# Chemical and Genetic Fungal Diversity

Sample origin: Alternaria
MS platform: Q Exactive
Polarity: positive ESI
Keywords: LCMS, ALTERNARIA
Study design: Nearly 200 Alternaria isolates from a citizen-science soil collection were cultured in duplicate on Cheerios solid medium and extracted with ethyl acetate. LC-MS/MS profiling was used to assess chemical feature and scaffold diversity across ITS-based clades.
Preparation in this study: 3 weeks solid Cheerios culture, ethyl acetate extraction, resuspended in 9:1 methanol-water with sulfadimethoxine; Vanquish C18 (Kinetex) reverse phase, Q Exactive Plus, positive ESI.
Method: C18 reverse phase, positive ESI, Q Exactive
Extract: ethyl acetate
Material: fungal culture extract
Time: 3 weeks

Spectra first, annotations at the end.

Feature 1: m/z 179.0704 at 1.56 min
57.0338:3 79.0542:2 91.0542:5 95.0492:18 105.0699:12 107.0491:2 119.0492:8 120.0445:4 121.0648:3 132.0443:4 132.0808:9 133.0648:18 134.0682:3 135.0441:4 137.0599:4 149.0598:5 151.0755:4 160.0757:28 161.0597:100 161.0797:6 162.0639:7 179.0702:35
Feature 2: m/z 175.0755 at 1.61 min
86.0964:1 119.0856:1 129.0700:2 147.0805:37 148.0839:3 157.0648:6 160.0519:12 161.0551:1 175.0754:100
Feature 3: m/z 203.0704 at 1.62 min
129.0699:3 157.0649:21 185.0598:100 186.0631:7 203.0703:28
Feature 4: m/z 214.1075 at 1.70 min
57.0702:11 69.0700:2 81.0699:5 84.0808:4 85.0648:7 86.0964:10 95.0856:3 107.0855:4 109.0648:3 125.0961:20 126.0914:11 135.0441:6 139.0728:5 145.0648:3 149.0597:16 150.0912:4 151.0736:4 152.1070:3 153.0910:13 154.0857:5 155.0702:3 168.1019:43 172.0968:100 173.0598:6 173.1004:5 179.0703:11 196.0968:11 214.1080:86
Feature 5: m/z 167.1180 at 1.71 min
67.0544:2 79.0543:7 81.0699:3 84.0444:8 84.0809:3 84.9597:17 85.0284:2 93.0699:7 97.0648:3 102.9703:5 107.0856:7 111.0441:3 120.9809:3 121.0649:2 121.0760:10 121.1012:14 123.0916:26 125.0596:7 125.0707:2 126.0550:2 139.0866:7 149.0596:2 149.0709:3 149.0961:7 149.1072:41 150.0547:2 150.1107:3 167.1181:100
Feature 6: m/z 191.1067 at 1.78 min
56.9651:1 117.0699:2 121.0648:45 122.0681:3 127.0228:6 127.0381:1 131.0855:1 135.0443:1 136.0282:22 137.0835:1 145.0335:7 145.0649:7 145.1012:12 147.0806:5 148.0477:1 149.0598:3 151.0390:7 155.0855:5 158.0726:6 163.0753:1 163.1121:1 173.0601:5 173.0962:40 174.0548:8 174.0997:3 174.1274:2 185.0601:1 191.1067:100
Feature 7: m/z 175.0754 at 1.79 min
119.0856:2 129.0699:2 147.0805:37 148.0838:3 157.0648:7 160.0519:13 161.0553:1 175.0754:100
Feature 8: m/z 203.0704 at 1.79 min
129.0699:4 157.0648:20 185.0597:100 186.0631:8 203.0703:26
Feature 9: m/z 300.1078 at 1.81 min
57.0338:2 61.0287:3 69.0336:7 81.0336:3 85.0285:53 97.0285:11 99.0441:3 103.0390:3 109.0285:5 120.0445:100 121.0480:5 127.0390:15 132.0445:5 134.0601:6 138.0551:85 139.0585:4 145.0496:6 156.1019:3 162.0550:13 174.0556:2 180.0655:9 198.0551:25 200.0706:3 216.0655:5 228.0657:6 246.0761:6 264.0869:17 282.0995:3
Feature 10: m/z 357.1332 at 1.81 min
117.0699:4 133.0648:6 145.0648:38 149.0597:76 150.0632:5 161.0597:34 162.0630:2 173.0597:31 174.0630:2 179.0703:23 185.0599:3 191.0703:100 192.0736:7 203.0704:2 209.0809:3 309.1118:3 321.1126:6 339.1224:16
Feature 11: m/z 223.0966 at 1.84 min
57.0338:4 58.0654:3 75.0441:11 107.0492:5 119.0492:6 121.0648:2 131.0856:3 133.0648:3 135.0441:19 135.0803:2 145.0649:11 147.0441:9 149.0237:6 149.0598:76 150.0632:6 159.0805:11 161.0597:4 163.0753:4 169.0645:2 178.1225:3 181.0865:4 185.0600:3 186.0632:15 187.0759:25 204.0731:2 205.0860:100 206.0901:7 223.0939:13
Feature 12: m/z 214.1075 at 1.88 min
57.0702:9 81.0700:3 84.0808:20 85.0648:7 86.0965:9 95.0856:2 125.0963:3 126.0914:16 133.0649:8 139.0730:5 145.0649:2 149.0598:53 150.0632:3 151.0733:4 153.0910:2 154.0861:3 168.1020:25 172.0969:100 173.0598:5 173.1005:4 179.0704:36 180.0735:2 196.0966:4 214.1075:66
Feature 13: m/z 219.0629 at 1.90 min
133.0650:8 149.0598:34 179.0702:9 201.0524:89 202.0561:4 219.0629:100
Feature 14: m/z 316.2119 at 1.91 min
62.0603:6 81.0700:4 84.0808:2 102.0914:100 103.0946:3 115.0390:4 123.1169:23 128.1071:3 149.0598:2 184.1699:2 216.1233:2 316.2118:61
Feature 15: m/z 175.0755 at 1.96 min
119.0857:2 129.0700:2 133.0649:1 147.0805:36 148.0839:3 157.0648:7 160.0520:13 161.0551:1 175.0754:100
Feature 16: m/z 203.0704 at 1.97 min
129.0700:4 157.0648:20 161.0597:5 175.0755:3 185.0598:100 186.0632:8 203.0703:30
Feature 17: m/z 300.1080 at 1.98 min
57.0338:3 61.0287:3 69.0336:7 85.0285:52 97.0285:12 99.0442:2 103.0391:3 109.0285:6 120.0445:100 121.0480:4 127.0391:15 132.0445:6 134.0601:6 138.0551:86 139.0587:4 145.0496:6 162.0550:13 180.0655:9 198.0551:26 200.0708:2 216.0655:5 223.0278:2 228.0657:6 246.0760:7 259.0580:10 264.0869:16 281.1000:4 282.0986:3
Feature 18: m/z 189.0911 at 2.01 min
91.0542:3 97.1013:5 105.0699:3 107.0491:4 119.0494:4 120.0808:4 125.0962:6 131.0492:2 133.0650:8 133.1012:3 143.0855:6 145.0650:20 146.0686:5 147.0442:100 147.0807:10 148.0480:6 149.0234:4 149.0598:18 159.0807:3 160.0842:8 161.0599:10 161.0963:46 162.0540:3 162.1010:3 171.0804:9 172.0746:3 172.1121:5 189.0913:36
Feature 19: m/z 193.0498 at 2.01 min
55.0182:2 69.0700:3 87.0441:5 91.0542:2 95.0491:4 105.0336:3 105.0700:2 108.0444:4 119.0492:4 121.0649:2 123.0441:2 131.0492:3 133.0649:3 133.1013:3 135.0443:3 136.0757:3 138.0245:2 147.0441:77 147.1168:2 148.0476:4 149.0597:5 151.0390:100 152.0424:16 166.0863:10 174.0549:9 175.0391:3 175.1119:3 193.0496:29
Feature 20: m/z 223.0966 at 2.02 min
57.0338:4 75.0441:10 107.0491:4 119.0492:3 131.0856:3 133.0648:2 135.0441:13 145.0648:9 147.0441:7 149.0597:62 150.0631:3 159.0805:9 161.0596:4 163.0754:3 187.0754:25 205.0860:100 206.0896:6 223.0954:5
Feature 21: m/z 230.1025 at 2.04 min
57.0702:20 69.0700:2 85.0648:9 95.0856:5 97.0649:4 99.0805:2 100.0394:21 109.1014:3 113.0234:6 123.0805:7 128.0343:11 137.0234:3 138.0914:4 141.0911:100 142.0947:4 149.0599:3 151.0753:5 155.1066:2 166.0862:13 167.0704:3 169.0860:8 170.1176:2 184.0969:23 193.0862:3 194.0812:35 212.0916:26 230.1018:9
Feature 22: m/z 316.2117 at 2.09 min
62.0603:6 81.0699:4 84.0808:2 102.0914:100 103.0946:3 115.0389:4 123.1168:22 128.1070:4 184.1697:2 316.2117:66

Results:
1 (179.0704): Ion C10H11O3+, likely [M+H]+ of C10H10O3; structure open. Estimated probability 0.79.
Assigned peaks: 179.0702 precursor | 161.0597 C10H9O2+ | 151.0755 C9H11O2+ | 149.0598 C9H9O2+ | 137.0599 C8H9O2+ | 133.0648 C9H9O+ | 119.0492 C8H7O+ | 105.0699 C8H9+ | 95.0492 C6H7O+ | 91.0542 C7H7+
2 (175.0755): Ion formula C11H11O2+; adduct and structure open. Estimated probability 1.00.
Assigned peaks: 175.0754 precursor | 160.0519 C10H8O2+• | 157.0648 C11H9O+ | 147.0805 C10H11O+ | 129.0700 C10H9+
3 (203.0704): Ion formula C12H11O3+; adduct and structure open. Estimated probability 1.00.
Assigned peaks: 203.0703 precursor | 185.0598 C12H9O2+ | 157.0649 C11H9O+
4 (214.1075): Ion formula C10H16NO4+; adduct and structure open. Estimated probability 1.00.
Assigned peaks: 214.1080 precursor | 196.0968 C10H14NO3+ | 179.0703 C10H11O3+ | 172.0968 C8H14NO3+ | 168.1019 C9H14NO2+ | 154.0857 C8H12NO2+ | 153.0910 C9H13O2+ | 150.0912 C9H12NO+ | 149.0597 C9H9O2+ | 135.0441 C8H7O2+ | 126.0914 C7H12NO+ | 125.0961 C8H13O+ | 86.0964 C5H12N+ | 85.0648 C5H9O+ | 81.0699 C6H9+ | 57.0702 C4H9+
5 (167.1180): Ion formula C9H15N2O+; adduct and structure open.
Assigned peaks: 167.1181 precursor | 149.1072 C9H13N2+ | 139.0866 C7H11N2O+ | 125.0707 C6H9N2O+ | 123.0916 C7H11N2+ | 121.0760 C7H9N2+ | 121.0649 C8H9O+ | 107.0856 C8H11+ | 97.0648 C6H9O+ | 93.0699 C7H9+ | 84.0809 C5H10N+ | 84.0444 C4H6NO+ | 81.0699 C6H9+ | 79.0543 C6H7+ | 67.0544 C5H7+
6 (191.1067): Ion formula C12H15O2+; adduct and structure open. Estimated probability 0.99.
Assigned peaks: 191.1067 precursor | 173.0962 C12H13O+ | 158.0726 C11H10O+• | 155.0855 C12H11+ | 149.0598 C9H9O2+ | 147.0806 C10H11O+ | 145.1012 C11H13+ | 145.0649 C10H9O+ | 121.0648 C8H9O+ | 117.0699 C9H9+
7 (175.0754): Ion formula C11H11O2+; adduct and structure open. Estimated probability 1.00.
Assigned peaks: 175.0754 precursor | 160.0519 C10H8O2+• | 157.0648 C11H9O+ | 147.0805 C10H11O+ | 129.0699 C10H9+ | 119.0856 C9H11+
8 (203.0704): Ion formula C12H11O3+; adduct and structure open.
Assigned peaks: 203.0703 precursor | 185.0597 C12H9O2+ | 157.0648 C11H9O+
9 (300.1078): Ion C13H18NO7+, likely [M+H]+ of C13H17NO7; structure open.
Assigned peaks: 264.0869 C13H14NO5+ | 246.0761 C13H12NO4+ | 228.0657 C13H10NO3+ | 216.0655 C12H10NO3+ | 198.0551 C12H8NO2+ | 180.0655 C9H10NO3+ | 162.0550 C9H8NO2+ | 145.0496 C6H9O4+ | 138.0551 C7H8NO2+ | 134.0601 C8H8NO+ | 132.0445 C8H6NO+ | 127.0390 C6H7O3+ | 120.0445 C7H6NO+ | 109.0285 C6H5O2+ | 97.0285 C5H5O2+ | 85.0285 C4H5O2+ | 69.0336 C4H5O+
Possible structures for C13H17NO7 [M+H]+ (probability): O=C(O)c1ccccc1NC1OC(CO)C(O)C(O)C1O, p=0.36 | anthraniloyl-O-glucose, Nc1ccccc1C(=O)OC1OC(CO)C(O)C(O)C1O, p=0.05 | not listed, p=0.59
10 (357.1332): Ion formula C20H21O6+; adduct and structure open.
Assigned peaks: 339.1224 C20H19O5+ | 321.1126 C20H17O4+ | 191.0703 C11H11O3+ | 179.0703 C10H11O3+ | 173.0597 C11H9O2+ | 161.0597 C10H9O2+ | 149.0597 C9H9O2+ | 145.0648 C10H9O+ | 133.0648 C9H9O+ | 117.0699 C9H9+
11 (223.0966): Ion C12H15O4+, likely [M+H]+ of C12H14O4; structure open.
Assigned peaks: 223.0939 precursor | 205.0860 C12H13O3+ | 187.0759 C12H11O2+ | 163.0753 C10H11O2+ | 161.0597 C10H9O2+ | 159.0805 C11H11O+ | 149.0598 C9H9O2+ | 149.0237 C8H5O3+ | 147.0441 C9H7O2+ | 145.0649 C10H9O+ | 135.0441 C8H7O2+ | 119.0492 C8H7O+ | 107.0492 C7H7O+ | 75.0441 C3H7O2+ | 57.0338 C3H5O+
12 (214.1075): Ion formula C10H16NO4+; adduct and structure open.
Assigned peaks: 214.1075 precursor | 196.0966 C10H14NO3+ | 179.0704 C10H11O3+ | 172.0969 C8H14NO3+ | 168.1020 C9H14NO2+ | 149.0598 C9H9O2+ | 133.0649 C9H9O+ | 126.0914 C7H12NO+ | 86.0965 C5H12N+ | 85.0648 C5H9O+ | 84.0808 C5H10N+ | 57.0702 C4H9+
13 (219.0629): Ion C10H12NaO4+, likely [M+Na]+ of C10H12O4; structure open.
Assigned peaks: 219.0629 precursor | 201.0524 C10H10NaO3+ | 179.0702 C10H11O3+ | 149.0598 C9H9O2+ | 133.0650 C9H9O+
14 (316.2119): Ion C16H30NO5+, likely [M+H]+ of C16H29NO5; structure open. Estimated probability 0.91.
Assigned peaks: 316.2118 precursor | 123.1169 C9H15+ | 102.0914 C5H12NO+ | 81.0700 C6H9+ | 62.0603 C2H8NO+
Possible structures for C16H29NO5 [M+H]+ (probability): COC(=O)CCC(=O)OCCN1C(C)(C)CC(O)CC1(C)C, p=0.11 | CC1(C)CC(OC(=O)CCCC(=O)O)CC(C)(C)N1CCO (in silico), p=0.03 | COC(=O)CCC(=O)OC1CC(C)(C)N(CCO)C(C)(C)C1 (in silico), p=0.03 | not listed, p=0.83
15 (175.0755): Ion formula C11H11O2+; adduct and structure open.
Assigned peaks: 175.0754 precursor | 160.0520 C10H8O2+• | 157.0648 C11H9O+ | 147.0805 C10H11O+ | 129.0700 C10H9+ | 119.0857 C9H11+
16 (203.0704): Ion formula C12H11O3+; adduct and structure open.
Assigned peaks: 203.0703 precursor | 185.0598 C12H9O2+ | 161.0597 C10H9O2+ | 157.0648 C11H9O+
17 (300.1080): Ion C13H18NO7+, likely [M+H]+ of C13H17NO7; structure open. Estimated probability 1.00.
Assigned peaks: 264.0869 C13H14NO5+ | 246.0760 C13H12NO4+ | 228.0657 C13H10NO3+ | 216.0655 C12H10NO3+ | 198.0551 C12H8NO2+ | 180.0655 C9H10NO3+ | 162.0550 C9H8NO2+ | 145.0496 C6H9O4+ | 138.0551 C7H8NO2+ | 134.0601 C8H8NO+ | 132.0445 C8H6NO+ | 127.0391 C6H7O3+ | 120.0445 C7H6NO+ | 109.0285 C6H5O2+ | 97.0285 C5H5O2+ | 85.0285 C4H5O2+ | 69.0336 C4H5O+
Possible structures for C13H17NO7 [M+H]+ (probability): O=C(O)c1ccccc1NC1OC(CO)C(O)C(O)C1O, p=0.36 | anthraniloyl-O-glucose, Nc1ccccc1C(=O)OC1OC(CO)C(O)C(O)C1O, p=0.05 | not listed, p=0.59
18 (189.0911): Ion formula C12H13O2+; adduct and structure open.
Assigned peaks: 189.0913 precursor | 171.0804 C12H11O+ | 161.0963 C11H13O+ | 161.0599 C10H9O2+ | 149.0598 C9H9O2+ | 147.0807 C10H11O+ | 147.0442 C9H7O2+ | 145.0650 C10H9O+ | 143.0855 C11H11+ | 133.0650 C9H9O+ | 107.0491 C7H7O+
19 (193.0498): Ion C10H9O4+, likely [M+H]+ of C10H8O4; structure open.
Assigned peaks: 193.0496 precursor | 151.0390 C8H7O3+ | 149.0597 C9H9O2+ | 147.0441 C9H7O2+
20 (223.0966): Ion C12H15O4+, likely [M+H]+ of C12H14O4; structure open. Estimated probability 0.96.
Assigned peaks: 223.0954 precursor | 205.0860 C12H13O3+ | 187.0754 C12H11O2+ | 159.0805 C11H11O+ | 149.0597 C9H9O2+ | 147.0441 C9H7O2+ | 145.0648 C10H9O+ | 135.0441 C8H7O2+ | 107.0491 C7H7O+ | 75.0441 C3H7O2+ | 57.0338 C3H5O+
21 (230.1025): Ion C10H16NO5+, likely [M+H]+ of C10H15NO5; structure open.
Assigned peaks: 230.1018 precursor | 212.0916 C10H14NO4+ | 194.0812 C10H12NO3+ | 184.0969 C9H14NO3+ | 169.0860 C9H13O3+ | 166.0862 C9H12NO2+ | 151.0753 C9H11O2+ | 141.0911 C8H13O2+ | 128.0343 C5H6NO3+ | 123.0805 C8H11O+ | 113.0234 C5H5O3+ | 100.0394 C4H6NO2+ | 95.0856 C7H11+ | 85.0648 C5H9O+ | 57.0702 C4H9+
22 (316.2117): Ion C16H30NO5+, likely [M+H]+ of C16H29NO5; structure open. Estimated probability 0.92.
Assigned peaks: 316.2117 precursor | 123.1168 C9H15+ | 102.0914 C5H12NO+ | 81.0699 C6H9+ | 62.0603 C2H8NO+
Possible structures for C16H29NO5 [M+H]+ (probability): COC(=O)CCC(=O)OCCN1C(C)(C)CC(O)CC1(C)C, p=0.11 | CC1(C)CC(OC(=O)CCCC(=O)O)CC(C)(C)N1CCO (in silico), p=0.03 | COC(=O)CCC(=O)OC1CC(C)(C)N(CCO)C(C)(C)C1 (in silico), p=0.03 | not listed, p=0.83
